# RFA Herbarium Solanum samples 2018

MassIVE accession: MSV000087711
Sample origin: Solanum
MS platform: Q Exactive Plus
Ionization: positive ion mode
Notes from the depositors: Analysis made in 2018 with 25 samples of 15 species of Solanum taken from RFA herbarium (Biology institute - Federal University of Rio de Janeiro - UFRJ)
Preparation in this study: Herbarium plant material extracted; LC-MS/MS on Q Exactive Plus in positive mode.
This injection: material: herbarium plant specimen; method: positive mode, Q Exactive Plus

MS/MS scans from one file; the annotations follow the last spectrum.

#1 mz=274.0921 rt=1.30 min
{"peakList": [[84.0448,375],[97.0288,4448,"C5H5O2+ (C6H11NO5 lost)"],[109.0287,608,"C6H5O2+ (C5H11NO5 lost)"],[114.0551,384],[127.0390,564,"C6H7O3+ (C5H9NO4 lost)"],[130.0499,10000,"C5H8NO3+ (C6H8O4 lost)"],[142.0497,1779,"C6H8NO3+ (C5H8O4 lost)"],[164.0702,358],[192.0656,1362,"C10H10NO3+ (CH6O4 lost)"],[226.0708,3765,"C10H12NO5+ (CH4O2 lost)"],[238.0708,9863,"C11H12NO5+ (2 H2O lost)"],[256.0814,5181,"C11H14NO6+ (H2O lost)"],[274.0920,3113,"C11H16NO7+ precursor"]]}
#2 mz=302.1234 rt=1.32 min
{"peakList": [[97.0288,1826,"C5H5O2+"],[109.0285,695,"C6H5O2+ (C7H15NO5 lost)"],[140.0343,1252,"C6H6NO3+ (C7H14O4 lost)"],[140.0705,1981,"C7H10NO2+ (C6H10O5 lost)"],[158.0811,7109,"C7H12NO3+ (C6H8O4 lost)"],[170.0811,4517,"C8H12NO3+ (C5H8O4 lost)"],[182.0807,334],[204.9796,307],[220.0973,383,"C12H14NO3+ (CH6O4 lost)"],[230.0809,279],[236.0913,300],[248.0918,636,"C13H14NO4+ (3 H2O lost)"],[254.1022,3037,"C12H16NO5+ (CH4O2 lost)"],[266.1021,8945,"C13H16NO5+ (2 H2O lost)"],[284.1126,7041,"C13H18NO6+ (H2O lost)"],[284.1391,299],[302.1233,10000,"C13H20NO7+ precursor"]]}
#3 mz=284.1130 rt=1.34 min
{"peakList": [[69.0685,248],[87.0445,184,"C4H7O2+ (C9H11NO4 lost)"],[96.0446,670,"C5H6NO+ (C8H12O5 lost)"],[97.0288,1636,"C5H5O2+ (C8H13NO4 lost)"],[101.0597,134],[112.0394,499,"C5H6NO2+ (C8H12O4 lost)"],[114.9615,209],[119.9370,135],[121.0653,245,"C8H9O+ (C5H9NO5 lost)"],[126.0548,471,"C6H8NO2+ (C7H10O4 lost)"],[127.0388,212,"C6H7O3+ (C7H11NO3 lost)"],[131.9746,146],[136.0755,618,"C8H10NO+ (C5H8O5 lost)"],[140.0706,2961,"C7H10NO2+ (C6H8O4 lost)"],[144.0654,544,"C6H10NO3+ (C7H8O3 lost)"],[152.0701,233,"C8H10NO2+ (C5H8O4 lost)"],[158.0807,209,"C7H12NO3+ (C6H6O3 lost)"],[165.9049,138],[170.0812,694,"C8H12NO3+ (C5H6O3 lost)"],[220.0599,710,"C11H10NO4+ (C2H8O2 lost)"],[220.0959,154],[220.2291,137],[225.0757,659,"C11H13O5+ (C2H5NO lost)"],[236.0921,1466,"C12H14NO4+ (CH4O2 lost)"],[238.0710,631,"C11H12NO5+ (C2H6O lost)"],[238.1070,1707,"C12H16NO4+ (CH2O2 lost)"],[248.0911,1802,"C13H14NO4+ (2 H2O lost)"],[254.1026,267,"C12H16NO5+ (CH2O lost)"],[256.0815,1437,"C11H14NO6+ (C2H4 lost)"],[266.0616,125],[266.0716,212],[266.1018,3987,"C13H16NO5+ (H2O lost)"],[266.1378,924],[284.1124,10000,"C13H18NO6+ precursor"]]}
#4 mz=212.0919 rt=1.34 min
{"peakList": [[86.0605,737,"C4H8NO+ (C6H6O3 lost)"],[87.0445,3120,"C4H7O2+ (C6H7NO2 lost)"],[96.0440,131],[97.0288,527,"C5H5O2+ (C5H9NO2 lost)"],[98.0604,1504,"C5H8NO+ (C5H6O3 lost)"],[121.0644,203,"C8H9O+ (C2H5NO3 lost)"],[126.0550,3765,"C6H8NO2+ (C4H6O2 lost)"],[151.0751,189,"C9H11O2+ (CH3NO2 lost)"],[152.0705,219,"C8H10NO2+ (C2H4O2 lost)"],[166.0844,676],[182.0811,298,"C9H12NO3+ (CH2O lost)"],[188.9845,141],[193.9300,292],[194.0450,365],[194.0811,1403,"C10H12NO3+ (H2O lost)"],[194.1179,147],[212.0915,10000,"C10H14NO4+ precursor"]]}
#5 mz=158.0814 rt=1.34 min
{"peakList": [[70.0657,1276,"C4H8N+ (C3H4O3 lost)"],[98.0604,7549,"C5H8NO+ (C2H4O2 lost)"],[99.0445,405,"C5H7O2+ (C2H5NO lost)"],[106.9922,939],[112.0759,2764,"C6H10NO+ (CH2O2 lost)"],[116.0708,10000,"C5H10NO2+ (C2H2O lost)"],[117.9596,637],[125.0026,3235],[128.9508,382],[135.9701,303],[140.0705,6128,"C7H10NO2+ (H2O lost)"],[146.9613,383],[158.0812,8125,"C7H12NO3+ precursor"]]}
#6 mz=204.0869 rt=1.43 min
{"peakList": [[84.0448,551,"C4H6NO+ (C4H8O4 lost)"],[98.0604,658,"C5H8NO+ (C3H6O4 lost)"],[126.0551,3406,"C6H8NO2+ (C2H6O3 lost)"],[138.0550,10000,"C7H8NO2+ (CH6O3 lost)"],[144.0655,2849,"C6H10NO3+ (C2H4O2 lost)"],[158.1175,811],[168.0655,2615,"C8H10NO3+ (2 H2O lost)"],[186.0762,1462,"C8H12NO4+ (H2O lost)"],[204.0862,1213,"C8H14NO5+ precursor"]]}
#7 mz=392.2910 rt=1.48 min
{"peakList": [[100.1124,5312,"C6H14N+"],[126.1279,247,"C8H16N+"],[177.0545,2654,"C10H9O3+"],[216.2434,649,"C12H30N3+ (C10H8O3 lost)"],[347.2336,206],[392.2904,10000,"C22H38N3O3+ precursor"]]}
#8 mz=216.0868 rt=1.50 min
{"peakList": [[100.1124,415,"C6H14N+ (C3O5 lost)"],[140.0705,1699,"C7H10NO2+ (C2H4O3 lost)"],[170.0811,10000,"C8H12NO3+ (CH2O2 lost)"],[198.0761,1512,"C9H12NO4+ (H2O lost)"],[216.0859,1361,"C9H14NO5+ precursor"]]}
#9 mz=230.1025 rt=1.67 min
{"peakList": [[113.9639,677],[131.9742,685],[140.0708,637,"C7H10NO2+ (C3H6O3 lost)"],[170.0811,7231,"C8H12NO3+ (C2H4O2 lost)"],[212.0916,10000,"C10H14NO4+ (H2O lost)"],[230.1019,2198,"C10H16NO5+ precursor"]]}
#10 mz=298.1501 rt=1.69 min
{"peakList": [[61.0290,336],[69.0340,310],[73.0654,1654,"C4H9O+"],[85.0289,7881,"C4H5O2+"],[91.0393,1121,"C3H7O3+"],[91.0757,314],[97.0288,1505,"C5H5O2+"],[99.0442,320],[101.0599,309],[109.0283,336],[119.0708,845,"C5H11O3+ (C6H13NO5 lost)"],[127.0393,3660,"C6H7O3+ (C5H17NO5 lost)"],[145.0496,10000,"C6H9O4+ (C5H15NO4 lost)"],[163.0602,3738,"C6H11O5+ (C5H13NO3 lost)"],[281.1223,1088]]}
#11 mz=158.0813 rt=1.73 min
{"peakList": [[70.0657,882,"C4H8N+ (C3H4O3 lost)"],[98.0604,6675,"C5H8NO+ (C2H4O2 lost)"],[106.9923,475],[112.0759,1385,"C6H10NO+ (CH2O2 lost)"],[116.0707,374,"C5H10NO2+ (C2H2O lost)"],[117.9598,243],[125.0026,1730],[140.0705,4365,"C7H10NO2+ (H2O lost)"],[158.0811,10000,"C7H12NO3+ precursor"]]}
#12 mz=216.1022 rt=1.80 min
{"peakList": [[96.0448,3257,"C5H6NO+ (C8H8O lost)"],[121.0650,10000,"C8H9O+ (C5H5NO lost)"],[216.1020,5933,"C13H14NO2+ precursor"]]}
#13 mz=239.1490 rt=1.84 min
{"peakList": [[89.0601,10000,"C4H9O2+ (C6H14O4 lost)"],[107.0704,333],[133.0859,4917,"C6H13O3+ (C4H10O3 lost)"],[151.0963,426,"C6H15O4+ (C4H8O2 lost)"],[177.1120,632,"C8H17O4+ (C2H6O2 lost)"],[193.0689,307],[195.1226,302],[239.1487,1459,"C10H23O6+ precursor"]]}
#14 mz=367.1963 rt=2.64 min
{"peakList": [[71.0496,420,"C4H7O+"],[81.0704,1504,"C6H9+"],[85.0288,501,"C4H5O2+"],[109.1015,352],[123.1170,445,"C9H15+"],[151.1116,1334,"C10H15O+"],[157.1225,1075,"C9H17O2+"],[169.1227,2153,"C10H17O2+ (C6H14O7 lost)"],[187.1328,10000,"C10H19O3+ (C6H12O6 lost)"],[205.1447,1504],[367.1948,512,"C16H31O9+ precursor"]]}
#15 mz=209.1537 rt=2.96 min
{"peakList": [[55.0549,1057,"C4H7+ (C9H14O2 lost)"],[67.9519,501],[69.0705,410,"C5H9+ (C8H12O2 lost)"],[83.0495,1153,"C5H7O+ (C8H14O lost)"],[83.0860,1555,"C6H11+ (C7H10O2 lost)"],[93.0700,494,"C7H9+ (C6H12O2 lost)"],[95.0494,892,"C6H7O+ (C7H14O lost)"],[95.0858,398],[97.0652,370],[97.1014,436,"C7H13+ (C6H8O2 lost)"],[99.0443,826,"C5H7O2+ (C8H14 lost)"],[107.0858,1731,"C8H11+ (C5H10O2 lost)"],[109.0654,628,"C7H9O+ (C6H12O lost)"],[109.1013,718,"C8H13+ (C5H8O2 lost)"],[121.1013,10000,"C9H13+ (C4H8O2 lost)"],[123.0805,351],[123.1168,370],[125.0959,471,"C8H13O+ (C5H8O lost)"],[133.1010,653,"C10H13+ (C3H8O2 lost)"],[135.1166,369],[149.0593,411],[149.1323,478,"C11H17+ (C2H4O2 lost)"],[151.1116,3394,"C10H15O+ (C3H6O lost)"],[153.0909,1743,"C9H13O2+ (C4H8 lost)"],[163.1480,3096,"C12H19+ (CH2O2 lost)"],[167.1430,4844,"C11H19O+ (C2H2O lost)"],[173.1323,604,"C13H17+ (2 H2O lost)"],[177.0546,583],[191.1428,2510,"C13H19O+ (H2O lost)"],[209.1535,7852,"C13H21O2+ precursor"]]}
#16 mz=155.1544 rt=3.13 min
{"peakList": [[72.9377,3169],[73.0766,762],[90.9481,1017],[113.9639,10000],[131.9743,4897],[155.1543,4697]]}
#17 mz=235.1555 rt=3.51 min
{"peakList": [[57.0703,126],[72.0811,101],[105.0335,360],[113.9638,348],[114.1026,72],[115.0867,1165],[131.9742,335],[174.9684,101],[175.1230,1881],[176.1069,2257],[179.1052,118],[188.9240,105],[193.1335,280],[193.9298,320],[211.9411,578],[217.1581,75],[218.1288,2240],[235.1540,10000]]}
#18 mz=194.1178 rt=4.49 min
{"peakList": [[58.0658,682,"C3H8N+ (C8H8O2 lost)"],[80.0499,93,"C5H6N+ (C6H10O2 lost)"],[87.0445,917,"C4H7O2+ (C7H9N lost)"],[108.0447,717,"C6H6NO+ (C5H10O lost)"],[111.9686,116],[120.0810,61],[129.9789,92],[135.0441,1171,"C8H7O2+ (C3H9N lost)"],[136.0757,576,"C8H10NO+ (C3H6O lost)"],[141.9705,165],[148.0760,143,"C9H10NO+ (C2H6O lost)"],[164.0706,182,"C9H10NO2+ (C2H6 lost)"],[166.0862,1876,"C9H12NO2+ (C2H4 lost)"],[170.9728,458],[177.0551,67],[194.1176,10000,"C11H16NO2+ precursor"]]}

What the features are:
1 (274.0921): The ion is C11H16NO7+. Likely class: Carboxylic acids and derivatives.
Chance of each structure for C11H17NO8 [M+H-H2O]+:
N-Fructosyl pyroglutamate, O=C(O)C1CCC(=O)N1CC1(O)OC(CO)C(O)C1O (0.12)
O=C(O)C1CCC(=O)N1CC1(O)OCC(O)C(O)C1O (0.07)
O=C(CN1C(=O)CCC1C(=O)O)C(O)C(O)C(O)CO (0.04)
something else (0.77)
2 (302.1234): Ion formula probably C13H20NO7+.
3 (284.1130): The ion is C13H18NO6+.
4 (212.0919): The ion is C10H14NO4+.
5 (158.0814): The ion is C7H12NO3+. Estimated probability 1.00.
Chance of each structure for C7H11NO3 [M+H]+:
N-acetylproline, CC(=O)N1CCCC1C(=O)O (0.16)
1-acetylpyrrolidine-3-carboxylic acid, CC(=O)N1CCC(C(=O)O)C1 (0.05)
something else (0.79)
6 (204.0869): The ion is C8H14NO5+. May be an in-source fragment.
7 (392.2910): Likely formula C22H37N3O3 ([M+H]+, ion C22H38N3O3+). Estimated probability 0.97.
Chance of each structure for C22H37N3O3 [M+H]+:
COc1cc(C=CC(=O)N(CCCCN(C)C)CCCCN(C)C)ccc1O (in silico) (0.21)
something else (0.79)
8 (216.0868): Likely formula C9H13NO5 ([M+H]+, ion C9H14NO5+). Likely class: Carboxylic acids and derivatives.
9 (230.1025): The ion is C10H16NO5+.
10 (298.1501): Likely formula C11H20O8 ([M+NH4]+, ion C11H24NO8+).
11 (158.0813): Likely formula C7H11NO3 ([M+H]+, ion C7H12NO3+). Estimated probability 0.93.
12 (216.1022): Likely formula C13H13NO2 ([M+H]+, ion C13H14NO2+).
13 (239.1490): The ion is C10H23O6+.
14 (367.1963): Likely formula C16H30O9 ([M+H]+, ion C16H31O9+). Estimated probability 0.97.
15 (209.1537): The ion is C13H21O2+.
16 (155.1544): Not annotated.
17 (235.1555): Not annotated.
18 (194.1178): The ion is C11H16NO2+. Estimated probability 0.95.
